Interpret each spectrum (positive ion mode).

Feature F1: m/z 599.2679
ions = [(185.042, 9, "C6H10NaO5+"), (201.037, 34, "C6H10NaO6+"), (203.053, 37, "C6H12NaO6+"), (257.151, 5, "C15H22NaO2+"), (259.167, 8, "C15H24NaO2+"), (421.219, 20), (437.214, 100, "C21H34NaO8+"), (599.267, 71, "precursor")]
ID: Ion C27H44NaO13+, likely [M+Na]+ of C27H44O13; structure open. Likely class: Prenol lipids. Estimated probability 0.99. RT = 5.0 min

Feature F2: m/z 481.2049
ions = [(233.151, 8, "C13H22NaO2+"), (271.041, 3), (275.162, 2), (377.193, 1), (395.204, 17, "C19H32NaO7+ (loss of C3H2O3)"), (419.203, 3), (437.214, 54, "C21H34NaO8+ (loss of CO2)"), (481.204, 100, "precursor")]
ID: Ion C22H34NaO10+, likely [M+Na]+ of C22H34O10; structure open. Estimated probability 0.97. RT = 5.1 min.
Candidates for C22H34O10 [M+Na]+, with the chance of each: 35% CC1=CC(=O)CC(C)(C)C1CCC(C)OC1OC(COC(=O)CC(=O)O)C(O)C(O)C1O; 65% not listed

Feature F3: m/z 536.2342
ions = [(81.070, 2), (93.070, 7, "C7H9+"), (99.044, 6, "C5H7O2+"), (107.086, 2), (109.065, 3), (119.086, 2), (121.065, 6, "C8H9O+"), (127.075, 2), (135.080, 3), (137.096, 5, "C9H13O+"), (147.117, 5, "C11H15+"), (153.091, 2), (157.101, 10, "C12H13+"), (171.117, 25, "C13H15+"), (173.096, 2), (175.112, 3), (180.087, 2), (189.127, 11, "C13H17O+"), (199.112, 10, "C14H15O+"), (207.138, 27, "C13H19O2+"), (217.122, 61, "C14H17O2+"), (235.133, 100, "C14H19O3+"), (253.143, 37, "C14H21O4+")]
ID: Ion C23H38NO13+, likely [M+NH4]+ of C23H34O13; structure open. Estimated probability 0.99. RT = 5.1 min

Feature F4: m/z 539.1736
ions = [(185.042, 3), (229.120, 4), (273.109, 11), (333.130, 21, "C16H22NaO6+"), (377.120, 100, "C17H22NaO8+"), (391.174, 6, "C19H28NaO7+"), (495.180, 2), (539.173, 61, "precursor")]
ID: Ion C23H32NaO13+, likely [M+Na]+ of C23H32O13; structure open. Estimated probability 0.99. RT = 5.1 min

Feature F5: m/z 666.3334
ions = [(67.055, 4), (69.071, 8, "C5H9+"), (81.070, 24, "C6H9+"), (83.086, 5, "C6H11+"), (85.029, 12, "C4H5O2+"), (91.055, 4, "C7H7+"), (93.070, 24, "C7H9+"), (95.086, 38, "C7H11+"), (97.029, 4, "C5H5O2+"), (97.102, 4), (99.081, 4), (105.019, 11, "C3H5O4+"), (105.070, 21, "C8H9+"), (107.086, 29, "C8H11+"), (109.029, 5, "C6H5O2+"), (109.102, 42, "C8H13+"), (111.081, 3), (119.086, 23, "C9H11+"), (121.101, 28, "C9H13+"), (123.117, 14, "C9H15+"), (125.096, 10, "C8H13O+"), (127.039, 14, "C6H7O3+"), (133.101, 25, "C10H13+"), (135.117, 21, "C10H15+"), (139.112, 3), (145.050, 9, "C6H9O4+"), (147.117, 52, "C11H15+"), (159.029, 3), (161.132, 22, "C12H17+"), (163.148, 7, "C12H19+"), (165.127, 10, "C11H17O+"), (175.148, 11, "C13H19+"), (177.164, 4), (203.179, 100, "C15H23+"), (221.190, 10, "C15H25O+"), (231.050, 4, "C9H11O7+")]
ID: Ion C30H52NO15+, likely [M+NH4]+ of C30H48O15; structure open. Estimated probability 0.98. RT = 5.2 min

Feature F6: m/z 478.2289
ions = [(60.009, 5), (69.034, 7, "C4H5O+"), (79.055, 7, "C6H7+"), (85.029, 58, "C4H5O2+"), (87.008, 8, "C3H3O3+"), (93.070, 11, "C7H9+"), (97.029, 11, "C5H5O2+"), (99.045, 9, "C5H7O2+"), (105.019, 38, "C3H5O4+"), (109.028, 16, "C6H5O2+"), (125.059, 11, "C7H9O2+"), (127.039, 49, "C6H7O3+"), (135.117, 66, "C10H15+"), (139.076, 14, "C8H11O2+"), (145.050, 24, "C6H9O4+"), (177.128, 22, "C12H17O+"), (195.138, 100, "C12H19O2+"), (209.151, 7), (231.049, 20)]
ID: Ion C21H36NO11+, likely [M+NH4]+ of C21H32O11; structure open. Estimated probability 0.98. RT = 5.3 min.
Candidates for C21H32O11 [M+NH4]+, with the chance of each: 12% CCC=CCC1C(CC(=O)O)CCC1OC1OC(COC(=O)CC(=O)O)C(O)C(O)C1O (in silico); 88% not listed

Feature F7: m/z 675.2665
ions = [(69.045, 3), (113.137, 4), (166.087, 7, "C9H12NO2+"), (345.222, 4, "C25H29O+"), (365.116, 8), (426.143, 6), (428.161, 7, "C25H22N3O4+"), (454.140, 30, "C26H20N3O5+"), (472.149, 41, "C23H24N2O9+•"), (500.178, 6), (518.192, 100, "C28H28N3O7+"), (519.198, 15), (536.200, 11), (625.229, 18, "C34H33N4O8+ (loss of CH6O2)"), (643.235, 6), (657.255, 7, "C35H37N4O9+ (loss of H2O)")]
ID: Ion C35H39N4O10+, likely [M+H]+ of C35H38N4O10; structure open. Estimated probability 0.97. RT = 5.3 min

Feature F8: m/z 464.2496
ions = [(61.029, 2), (69.035, 3), (73.029, 20, "C3H5O2+"), (79.055, 4, "C6H7+"), (85.029, 13, "C4H5O2+"), (91.054, 4, "C7H7+"), (93.070, 84, "C7H9+"), (97.029, 14, "C5H5O2+"), (107.086, 100, "C8H11+"), (115.039, 12, "C5H7O3+"), (121.102, 4), (127.039, 9, "C6H7O3+"), (133.050, 13, "C5H9O4+"), (135.117, 43, "C10H15+"), (145.050, 12, "C6H9O4+"), (150.076, 5, "C5H12NO4+"), (163.060, 4, "C6H11O5+"), (223.060, 2), (241.072, 2, "C11H13O6+"), (259.082, 3, "C11H15O7+")]
ID: C21H34O10, [M+NH4]+: CC1(C)C2CC=C(COC3OC(COC4OCC(O)(CO)C4O)C(O)C(O)C3O)C1C2 or an isomer (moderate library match). The isomer [(1S,5R)-6,6-Dimethylbicyclo[3.1.1]hept-2-en-2-yl]methyl 6-O-alpha-L-arabinopyranosyl-beta-D-glucopyranoside (CC1(C)C2CC=C(COC3OC(COC4OCC(O)C(O)C4O)C(O)C(O)C3O)C1C2) fits about as well. (Lipids and lipid-like molecules > Prenol lipids). RT = 5.3 min

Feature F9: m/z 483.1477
ions = [(55.062, 2), (59.891, 2), (127.000, 9, "C3H4NaO4+"), (184.166, 3), (231.136, 8, "C13H20NaO2+"), (275.126, 20, "C14H20NaO4+"), (291.156, 15, "C15H24NaO4+"), (293.136, 7, "C14H22NaO5+"), (335.147, 63, "C16H24NaO6+"), (353.157, 5, "C16H26NaO7+"), (379.136, 37, "C17H24NaO8+"), (395.168, 9, "C18H28NaO8+ (loss of C2O4)"), (397.147, 9, "C17H26NaO9+ (loss of C3H2O3)"), (439.157, 22, "C19H28NaO10+ (loss of CO2)"), (483.147, 100, "precursor")]
ID: Ion C20H28NaO12+, likely [M+Na]+ of C20H28O12; structure open. Estimated probability 0.97. RT = 5.4 min

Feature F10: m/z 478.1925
ions = [(93.070, 7, "C7H9+"), (99.044, 3), (107.086, 4), (109.065, 4, "C7H9O+"), (121.065, 6, "C8H9O+"), (127.075, 2), (135.080, 4), (137.096, 4, "C9H13O+"), (147.116, 4, "C11H15+"), (153.091, 4), (157.101, 4, "C12H13+"), (171.117, 6, "C13H15+"), (175.112, 6, "C12H15O+"), (189.127, 12, "C13H17O+"), (193.123, 2), (199.112, 8, "C14H15O+"), (207.138, 19, "C13H19O2+"), (217.101, 2), (217.122, 45, "C14H17O2+"), (235.133, 100, "C14H19O3+"), (253.143, 29, "C14H21O4+"), (321.134, 2), (339.144, 9, "C17H23O7+")]
ID: Best ion formula, uncertain: C20H32NO12+. Estimated probability 0.68. RT = 5.4 min

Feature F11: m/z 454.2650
ions = [(57.034, 9, "C3H5O+"), (61.029, 10, "C2H5O2+"), (69.034, 16, "C4H5O+"), (69.071, 10, "C5H9+"), (71.050, 5, "C4H7O+"), (72.886, 3), (73.029, 87, "C3H5O2+"), (83.086, 4, "C6H11+"), (85.029, 100, "C4H5O2+"), (87.044, 4), (91.040, 8, "C3H7O3+"), (97.029, 75, "C5H5O2+"), (99.044, 5, "C5H7O2+"), (103.039, 7, "C4H7O3+"), (109.029, 8, "C6H5O2+"), (115.039, 60, "C5H7O3+"), (125.132, 3), (127.039, 57, "C6H7O3+"), (133.050, 74, "C5H9O4+"), (139.075, 5, "C8H11O2+"), (143.144, 8, "C9H19O+"), (145.050, 98, "C6H9O4+"), (150.076, 8, "C5H12NO4+"), (153.127, 5, "C10H17O+"), (163.060, 29, "C6H11O5+"), (197.823, 3), (199.060, 5, "C9H11O5+"), (217.071, 3), (223.060, 11, "C11H11O5+"), (239.164, 8, "C14H23O3+"), (241.070, 16), (257.174, 4), (259.081, 12), (269.175, 4), (282.062, 3), (305.195, 4)]
ID: Ion C20H40NO10+, likely [M+NH4]+ of C20H36O10; structure open. Likely class: Fatty Acyls. Estimated probability 1.00. RT = 5.6 min

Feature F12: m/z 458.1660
ions = [(69.034, 4, "C4H5O+"), (81.034, 6, "C5H5O+"), (85.029, 3), (97.029, 19, "C5H5O2+"), (99.045, 4, "C5H7O2+"), (108.045, 2), (109.029, 20, "C6H5O2+"), (127.039, 100, "C6H7O3+"), (145.050, 3), (187.060, 20, "C8H11O5+"), (213.039, 7, "C9H9O6+"), (231.050, 6, "C9H11O7+"), (291.072, 3), (417.151, 5)]
ID: Ion formula C20H28NO11+; adduct and structure open. Estimated probability 0.99. RT = 5.8 min

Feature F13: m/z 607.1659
ions = [(81.034, 2), (85.029, 3), (87.008, 6, "C3H3O3+"), (97.029, 5, "C5H5O2+"), (105.019, 27, "C3H5O4+"), (109.029, 10, "C6H5O2+"), (127.039, 12, "C6H7O3+"), (145.049, 5, "C6H9O4+"), (159.029, 2), (161.081, 3), (215.092, 5, "C10H15O5+"), (303.050, 100, "C15H11O7+"), (345.061, 2)]
ID: Ion formula C28H31O15+; adduct and structure open. Likely class: Flavonoids. Estimated probability 0.99. RT = 6.0 min

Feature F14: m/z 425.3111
ions = [(57.034, 7, "C3H5O+"), (59.050, 100, "C3H7O+"), (115.076, 2, "C6H11O2+"), (117.091, 39, "C6H13O2+"), (175.133, 10, "C9H19O3+"), (233.175, 2, "C12H25O4+")]
ID: C21H44O8, seen as [M+H]+. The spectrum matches PPG (7), CC(O)COC(C)COC(C)COC(C)COC(C)COC(C)COC(C)CO (MSI level 2). (Organic oxygen compounds > Organooxygen compounds). RT = 6.2 min

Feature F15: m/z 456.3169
ions = [(59.050, 40, "C3H7O+"), (103.076, 11, "C5H11O2+"), (117.091, 8, "C6H13O2+"), (131.070, 100, "C6H11O3+"), (175.133, 4), (189.113, 6, "C9H17O4+")]
ID: Ion C21H46NO9+, likely [M+NH4]+ of C21H42O9; structure open. Likely class: Organooxygen compounds. Estimated probability 0.99. RT = 6.3 min.
Candidates for C21H42O9 [M+NH4]+, with the chance of each: 15% CC(O)COC(C)COC(C)COC(C)COC(C)COC(C)COC(C)C(=O)O (in silico); 5% CC(O)COC(C)COC(C)COC(C)COC(C)COC(C)COCCC(=O)O; 80% not listed

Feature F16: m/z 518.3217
ions = [(71.950, 3), (86.097, 11, "C5H12N+"), (104.107, 100, "C5H14NO+"), (126.006, 3), (143.128, 3), (146.982, 12, "C2H5NaO4P+"), (151.151, 3), (184.074, 4), (259.729, 3), (279.127, 3), (297.931, 3), (313.274, 7, "C19H37O3+"), (459.248, 93, "C21H41NaO7P+ (loss of C3H9N)"), (518.322, 19, "precursor")]
ID: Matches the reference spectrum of LPC 16:0: C24H50NO7P, ion [M+Na]+. Class: lysophosphatidylcholine. RT = 6.6 min

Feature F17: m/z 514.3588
ions = [(59.050, 47, "C3H7O+"), (103.076, 13, "C5H11O2+"), (115.076, 3), (117.091, 8, "C6H13O2+"), (131.070, 100, "C6H11O3+"), (175.133, 4, "C9H19O3+"), (189.112, 5, "C9H17O4+")]
ID: Ion C24H52NO10+, likely [M+NH4]+ of C24H48O10; structure open. Estimated probability 0.98. RT = 6.7 min.
Candidates for C24H48O10 [M+NH4]+, with the chance of each: 16% CC(O)COC(C)COC(C)COC(C)COC(C)COC(C)COC(C)COC(C)C(=O)O (in silico); 8% CC(O)COC(C)COC(C)COC(C)C(=O)OC(C)COC(C)COC(C)COC(C)CO; 4% CC(O)COC(C)COC(C)COC(C)COC(C)COC(C)COC(C)COCCC(=O)O; 72% not listed

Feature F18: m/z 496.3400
ions = [(60.081, 2), (86.097, 7, "C5H12N+"), (104.107, 78, "C5H14NO+"), (184.073, 100, "C5H15NO4P+"), (258.110, 2), (313.273, 3), (478.329, 10, "C24H49NO6P+ (loss of H2O)"), (496.340, 33, "precursor")]
ID: Fragments are those of a lysophosphatidylcholine. Mass fits LPC 16:0, C24H50NO7P, as [M+H]+. Branching and the place of the chain on the backbone are not determined. RT = 6.8 min

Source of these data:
Source: Saxifraga stolonifera
Instrument: Orbitrap Fusion
This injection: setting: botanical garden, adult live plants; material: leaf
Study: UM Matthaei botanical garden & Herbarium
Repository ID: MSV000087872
